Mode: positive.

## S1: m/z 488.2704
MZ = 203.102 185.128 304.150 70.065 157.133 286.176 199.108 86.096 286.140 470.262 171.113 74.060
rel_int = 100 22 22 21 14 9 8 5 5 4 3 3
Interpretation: C21H38N5O8+; most likely C21H37N5O8 as [M+H]+. No structure assigned. Likely class: Polypeptides. RT = 476 s.
Annotated peaks: 70.065 C4H8N+; 86.096 C5H12N+; 157.133 C8H17N2O+; 185.128 C9H17N2O2+; 199.108 C9H15N2O3+; 203.102 C8H15N2O4+; 286.140 C12H20N3O5+; 286.176 C13H24N3O4+; 304.150 C12H22N3O6+; 470.262 C21H36N5O7+ loss of H2O

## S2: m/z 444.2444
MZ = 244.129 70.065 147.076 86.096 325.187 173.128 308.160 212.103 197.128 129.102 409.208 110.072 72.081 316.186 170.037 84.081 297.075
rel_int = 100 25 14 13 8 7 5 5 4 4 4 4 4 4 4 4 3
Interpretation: C19H34N5O7+; most likely C19H33N5O7 as [M+H]+. No structure assigned. RT = 477 s.
Annotated peaks: 70.065 C4H8N+; 86.096 C5H12N+; 110.072 C5H8N3+; 129.102 C6H13N2O+; 147.076 C5H11N2O3+; 173.128 C8H17N2O2+; 197.128 C10H17N2O2+; 212.103 C9H14N3O3+; 244.129 C10H18N3O4+; 308.160 C15H22N3O4+; 325.187 C15H25N4O4+; 409.208 C19H29N4O6+ loss of H2O + NH3

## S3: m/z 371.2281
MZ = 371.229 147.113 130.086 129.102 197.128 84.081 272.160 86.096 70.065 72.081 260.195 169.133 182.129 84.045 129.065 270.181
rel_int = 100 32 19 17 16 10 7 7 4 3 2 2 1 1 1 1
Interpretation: The ion is C17H31N4O5+. Likely class: Polypeptides. RT = 477 s.
Structure candidates, most likely first: Pyroglutamylisoleucyllysine, CCC(C)C(NC(=O)C1CCC(=O)N1)C(=O)NC(CCCCN)C(=O)O as [M+H]+, p=0.21; PyroGlu-Leu-Lys, CC(C)CC(NC(=O)C1CCC(=O)N1)C(=O)NC(CCCCN)C(=O)O as [M+H]+, p=0.07; glutamylisoleucyllysine, CCC(C)C(NC(=O)C(N)CCC(=O)O)C(=O)NC(CCCCN)C(=O)O as [M+H-H2O]+, p=0.04; glutamylleucyllysine, CC(C)CC(NC(=O)C(N)CCC(=O)O)C(=O)NC(CCCCN)C(=O)O as [M+H-H2O]+, p=0.04; something else, p=0.64
Annotated peaks: 70.065 C4H8N+; 72.081 C4H10N+; 84.081 C5H10N+; 86.096 C5H12N+; 129.102 C6H13N2O+; 130.086 C6H12NO2+; 147.113 C6H15N2O2+; 169.133 C9H17N2O+; 197.128 C10H17N2O2+; 272.160 C12H22N3O4+ loss of C5H9NO; 371.229 C17H31N4O5+ (precursor)

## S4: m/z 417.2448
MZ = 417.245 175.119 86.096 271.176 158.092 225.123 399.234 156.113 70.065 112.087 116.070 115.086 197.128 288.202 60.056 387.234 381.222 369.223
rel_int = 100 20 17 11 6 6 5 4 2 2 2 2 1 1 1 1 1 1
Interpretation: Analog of isoleucylarginine (CCC(C)C(N)C(=O)NC(CCCN=C(N)N)C(=O)O); mass difference +129.0426, +C5H7NO3. So [M+H]+ of C17H32N6O6. The link is tentative. RT = 477 s.
Annotated peaks: 70.065 C4H8N+; 86.096 C5H12N+; 112.087 C5H10N3+; 115.086 C5H11N2O+; 116.070 C5H10NO2+; 156.113 C7H14N3O+; 158.092 C6H12N3O2+; 175.119 C6H15N4O2+; 271.176 C12H23N4O3+; 288.202 C12H26N5O3+; 399.234 C17H31N6O5+ loss of H2O; 417.245 C17H33N6O6+ (precursor)

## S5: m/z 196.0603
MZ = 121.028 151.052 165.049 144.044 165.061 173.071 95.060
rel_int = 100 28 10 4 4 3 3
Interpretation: The ion is C9H10NO4+. RT = 478 s.
Annotated peaks: 121.028 C7H5O2+ loss of C2H5NO2

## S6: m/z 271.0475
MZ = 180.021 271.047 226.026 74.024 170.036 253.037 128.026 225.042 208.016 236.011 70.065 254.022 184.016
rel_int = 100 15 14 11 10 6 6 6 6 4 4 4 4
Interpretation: C11H12ClN2O4+; most likely C11H11ClN2O4 as [M+H]+. No structure assigned. RT = 479 s.
Structure candidates for C11H11ClN2O4 [M+H]+, most likely first: NC(CC(=O)c1ccc(Cl)cc1NC=O)C(=O)O (in silico), p=0.17; NC(CC1(O)C(=O)Nc2cccc(Cl)c21)C(=O)O, p=0.04; something else, p=0.79
Annotated peaks: 74.024 C2H4NO2+; 128.026 C6H7ClN+; 170.036 C8H9ClNO+; 180.021 C9H7ClNO+ loss of C2H5NO3; 208.016 C10H7ClNO2+ loss of CH5NO2; 225.042 C10H10ClN2O2+ loss of CH2O2; 226.026 C10H9ClNO3+ loss of CH3NO; 236.011 C11H7ClNO3+ loss of H2O + NH3; 253.037 C11H10ClN2O3+ loss of H2O; 271.047 C11H12ClN2O4+ (precursor)

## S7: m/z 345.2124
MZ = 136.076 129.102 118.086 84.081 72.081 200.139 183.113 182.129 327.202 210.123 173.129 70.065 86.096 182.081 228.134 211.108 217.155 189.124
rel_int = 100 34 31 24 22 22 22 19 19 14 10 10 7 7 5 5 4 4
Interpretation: C15H29N4O5+; most likely C15H28N4O5 as [M+H]+. No structure assigned. RT = 479 s.
Structure candidates for C15H28N4O5 [M+H]+, most likely first: Gln-Val-Val, CC(C)C(NC(=O)C(NC(=O)C(N)CCC(N)=O)C(C)C)C(=O)O, p=0.10; something else, p=0.90
Annotated peaks: 70.065 C4H8N+; 72.081 C4H10N+; 84.081 C5H10N+; 86.096 C5H12N+; 118.086 C5H12NO2+; 129.102 C6H13N2O+; 136.076 C8H10NO+; 173.129 C8H17N2O2+; 182.081 C9H12NO3+; 182.129 C9H16N3O+; 183.113 C9H15N2O2+; 200.139 C9H18N3O2+; 210.123 C10H16N3O2+; 211.108 C10H15N2O3+; 228.134 C10H18N3O3+; 327.202 C15H27N4O4+ loss of H2O

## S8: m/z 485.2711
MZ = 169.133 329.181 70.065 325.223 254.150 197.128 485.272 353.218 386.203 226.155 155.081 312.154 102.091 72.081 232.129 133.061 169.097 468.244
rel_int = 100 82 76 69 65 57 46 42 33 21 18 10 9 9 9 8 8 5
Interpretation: C21H37N6O7+; most likely C21H36N6O7 as [M+H]+. No structure assigned. RT = 479 s.
Annotated peaks: 70.065 C4H8N+; 72.081 C4H10N+; 102.091 C5H12NO+; 133.061 C4H9N2O3+; 155.081 C7H11N2O2+; 169.097 C8H13N2O2+; 169.133 C9H17N2O+; 197.128 C10H17N2O2+; 226.155 C11H20N3O2+; 232.129 C9H18N3O4+; 254.150 C12H20N3O3+; 312.154 C14H22N3O5+; 329.181 C14H25N4O5+; 353.218 C17H29N4O4+; 386.203 C16H28N5O6+ loss of C5H9NO; 468.244 C21H34N5O7+ loss of NH3; 485.272 C21H37N6O7+ (precursor)

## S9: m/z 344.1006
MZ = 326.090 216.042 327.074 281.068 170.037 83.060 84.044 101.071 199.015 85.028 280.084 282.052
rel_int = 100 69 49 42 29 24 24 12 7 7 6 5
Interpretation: C14H19ClN3O5+; most likely C14H18ClN3O5 as [M+H]+. No structure assigned. Likely class: Carboxylic acids and derivatives. RT = 481 s.
Structure candidates for C14H18ClN3O5 [M+H]+, most likely first: NC(=O)CCC(N)C(=O)NC(Cc1ccc(O)c(Cl)c1)C(=O)O (in silico), p=0.24; something else, p=0.76
Annotated peaks: 83.060 C4H7N2+; 84.044 C4H6NO+; 85.028 C4H5O2+; 101.071 C4H9N2O+; 170.037 C8H9ClNO+; 199.015 C9H8ClO3+; 216.042 C9H11ClNO3+; 280.084 C13H15ClN3O2+ loss of CH2O2 + H2O; 281.068 C13H14ClN2O3+ loss of CH5NO2; 282.052 C13H13ClNO4+ loss of CH6N2O; 326.090 C14H17ClN3O4+ loss of H2O; 327.074 C14H16ClN2O5+ loss of NH3

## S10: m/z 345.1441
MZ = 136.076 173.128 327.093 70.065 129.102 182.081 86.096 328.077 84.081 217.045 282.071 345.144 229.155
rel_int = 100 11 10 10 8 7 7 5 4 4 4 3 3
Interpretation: Formula C18H20N2O5, ion [M+H]+. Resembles Tyr-Tyr (NC(Cc1ccc(O)cc1)C(O)=NC(Cc1ccc(O)cc1)C(=O)O) but not peak for peak; possibly an isomer. RT = 481 s.
Annotated peaks: 136.076 C8H10NO+; 182.081 C9H12NO3+; 345.144 C18H21N2O5+ (precursor)

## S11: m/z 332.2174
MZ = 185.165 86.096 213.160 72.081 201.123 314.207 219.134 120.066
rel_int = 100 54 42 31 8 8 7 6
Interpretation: C15H30N3O5+; most likely C15H29N3O5 as [M+H]+. No structure assigned. RT = 482 s.
Structure candidates for C15H29N3O5 [M+H]+, most likely first: Leu-Val-Thr, CC(C)CC(N)C(=O)NC(C(=O)NC(C(=O)O)C(C)O)C(C)C, p=0.09; Ile-Val-Thr, CCC(C)C(N)C(=O)NC(C(=O)NC(C(=O)O)C(C)O)C(C)C, p=0.03; something else, p=0.88
Annotated peaks: 72.081 C4H10N+; 86.096 C5H12N+; 120.066 C4H10NO3+; 185.165 C10H21N2O+; 201.123 C9H17N2O3+; 213.160 C11H21N2O2+; 219.134 C9H19N2O4+; 314.207 C15H28N3O4+ loss of H2O

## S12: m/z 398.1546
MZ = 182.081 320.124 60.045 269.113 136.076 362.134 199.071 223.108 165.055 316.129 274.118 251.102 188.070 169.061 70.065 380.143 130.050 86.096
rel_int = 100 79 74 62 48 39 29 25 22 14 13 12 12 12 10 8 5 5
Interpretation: C17H24N3O8+; most likely C17H23N3O8 as [M+H]+. No structure assigned. RT = 482 s.
Structure candidates for C17H23N3O8 [M+H]+, most likely first: CC(=O)NC(CO)C(=O)NC(CO)C(=O)NC(Cc1ccc(O)cc1)C(=O)O (in silico), p=0.11; Glu-Ser-Tyr, NC(CCC(=O)O)C(=O)NC(CO)C(=O)NC(Cc1ccc(O)cc1)C(=O)O, p=0.07; something else, p=0.82
Annotated peaks: 60.045 C2H6NO+; 70.065 C4H8N+; 86.096 C5H12N+; 130.050 C5H8NO3+; 136.076 C8H10NO+; 165.055 C9H9O3+; 169.061 C7H9N2O3+; 182.081 C9H12NO3+; 188.070 C11H10NO2+; 199.071 C8H11N2O4+; 223.108 C11H15N2O3+; 251.102 C12H15N2O4+; 269.113 C12H17N2O5+; 274.118 C14H16N3O3+; 316.129 C16H18N3O4+ loss of CH6O4; 320.124 C15H18N3O5+ loss of C2H6O3; 362.134 C17H20N3O6+ loss of 2 H2O

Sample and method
Sample origin: Homo sapiens
This injection: method: LC-MS/MS positive, data-dependent MS2 setting IE1; material: vaginal fluid
Dataset: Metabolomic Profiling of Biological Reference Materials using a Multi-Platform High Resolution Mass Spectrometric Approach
